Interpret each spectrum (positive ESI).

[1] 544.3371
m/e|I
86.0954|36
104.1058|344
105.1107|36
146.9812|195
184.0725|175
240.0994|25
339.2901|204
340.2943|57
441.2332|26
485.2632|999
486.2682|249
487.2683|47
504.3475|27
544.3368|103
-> Composition C26H52NNaO7P+; not identified further. Likely class: Glycerophospholipids. It comes off at 6.0 min.
Peaks: 104.1058 C5H14NO+; 146.9812 C2H5NaO4P+; 339.2901 C24H37N+•; 485.2632 C23H43NaO7P+ (C3H9N lost); 544.3368 precursor

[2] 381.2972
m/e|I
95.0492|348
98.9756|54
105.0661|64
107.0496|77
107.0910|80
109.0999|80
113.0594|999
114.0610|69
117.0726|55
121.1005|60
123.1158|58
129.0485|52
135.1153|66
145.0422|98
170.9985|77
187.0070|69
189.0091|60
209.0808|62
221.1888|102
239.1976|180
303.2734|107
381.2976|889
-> C21H42NaO4+; most likely C21H42O4 as [M+Na]+. No structure assigned. Likely class: Fatty Acyls. This ion alone may not settle the call. It comes off at 9.8 min.
Peaks: 95.0492 C6H7O+; 107.0496 C7H7O+; 109.0999 C8H13+; 113.0594 C6H9O2+; 121.1005 C9H13+; 123.1158 C9H15+; 135.1153 C10H15+; 239.1976 C13H28NaO2+; 381.2976 precursor

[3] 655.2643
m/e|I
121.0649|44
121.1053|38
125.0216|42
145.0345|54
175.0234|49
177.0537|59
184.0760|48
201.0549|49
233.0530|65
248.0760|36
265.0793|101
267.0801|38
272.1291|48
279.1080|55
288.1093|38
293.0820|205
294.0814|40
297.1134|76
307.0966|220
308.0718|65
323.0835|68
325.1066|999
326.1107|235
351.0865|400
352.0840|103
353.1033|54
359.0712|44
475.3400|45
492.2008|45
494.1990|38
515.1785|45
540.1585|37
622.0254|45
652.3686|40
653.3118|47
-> C37H39N2O9+; most likely C37H38N2O9 as [M+H]+. No structure assigned. Likely class: 2-arylbenzofuran flavonoids. It comes off at 3.3 min.
Ranked candidates for C37H38N2O9 [M+H]+: 16% COc1cc(CCNC(=O)C=Cc2cc(OC)c3c(c2)C(C(=O)NCCc2ccc(O)cc2)C(c2ccc(O)c(OC)c2)O3)ccc1O (in silico); 3% COc1cc(C2Oc3c(OC)cc(C=CC(=O)NCCCc4ccc(O)cc4)cc3C2C(=O)NCC(O)c2ccc(O)cc2)ccc1O (in silico); 81% none of these
Peaks: 121.0649 C8H9O+; 175.0234 C6H7O6+; 177.0537 C10H9O3+; 293.0820 C21H11NO+•; 294.0814 C10H16NO9+; 307.0966 C19H15O4+; 325.1066 C19H17O5+; 351.0865 C20H15O6+; 352.0840 C22H12N2O3+•; 492.2008 C28H30NO7+; 515.1785 C29H27N2O7+

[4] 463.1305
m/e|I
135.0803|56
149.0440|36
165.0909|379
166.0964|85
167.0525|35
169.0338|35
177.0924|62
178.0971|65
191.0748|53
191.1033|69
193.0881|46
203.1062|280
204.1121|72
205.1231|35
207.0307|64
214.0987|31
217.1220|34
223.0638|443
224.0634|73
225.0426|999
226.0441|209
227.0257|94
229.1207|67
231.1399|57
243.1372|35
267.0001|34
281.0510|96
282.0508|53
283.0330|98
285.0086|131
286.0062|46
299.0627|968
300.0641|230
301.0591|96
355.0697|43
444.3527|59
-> Composition C23H22F3N2O3S+; not identified further. It comes off at 8.4 min.
Peaks: 177.0924 C8H14FO3+; 191.1033 C10H14F3+; 193.0881 C8H17O3S+; 229.1207 C15H17O2+; 282.0508 C17H7F3N+

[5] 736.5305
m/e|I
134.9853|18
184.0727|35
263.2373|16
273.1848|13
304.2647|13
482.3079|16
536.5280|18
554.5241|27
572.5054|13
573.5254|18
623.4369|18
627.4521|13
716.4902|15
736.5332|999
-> Lipid: PC O-34:6 (C42H74NO7P, [M+H]+). It comes off at 12.3 min.
Peaks: 184.0727 C5H15NO4P+; 273.1848 C18H25O2+; 573.5254 C41H67N+•; 627.4521 C39H64O4P+; 736.5332 precursor

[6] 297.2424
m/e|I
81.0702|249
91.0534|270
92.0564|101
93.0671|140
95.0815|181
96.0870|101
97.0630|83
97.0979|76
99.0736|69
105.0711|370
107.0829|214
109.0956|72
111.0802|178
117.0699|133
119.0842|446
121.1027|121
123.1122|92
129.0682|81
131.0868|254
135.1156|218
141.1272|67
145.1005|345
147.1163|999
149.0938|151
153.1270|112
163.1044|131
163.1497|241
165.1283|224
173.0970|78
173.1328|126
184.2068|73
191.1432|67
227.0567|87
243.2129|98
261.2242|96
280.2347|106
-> Composition C18H33O3+; not identified further. This ion alone may not settle the call. It comes off at 6.8 min.
Peaks: 81.0702 C6H9+; 91.0534 C7H7+; 111.0802 C7H11O+; 117.0699 C9H9+; 119.0842 C9H11+; 135.1156 C10H15+; 141.1272 C9H17O+; 145.1005 C11H13+; 147.1163 C11H15+; 153.1270 C10H17O+

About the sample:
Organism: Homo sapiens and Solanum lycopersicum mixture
Acquired on: maXis
Study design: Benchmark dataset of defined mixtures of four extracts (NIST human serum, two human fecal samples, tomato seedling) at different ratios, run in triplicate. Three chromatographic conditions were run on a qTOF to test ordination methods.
Extract: 70/30 methanol/water, SPE Oasis HLB
Serum percent: 40
Material: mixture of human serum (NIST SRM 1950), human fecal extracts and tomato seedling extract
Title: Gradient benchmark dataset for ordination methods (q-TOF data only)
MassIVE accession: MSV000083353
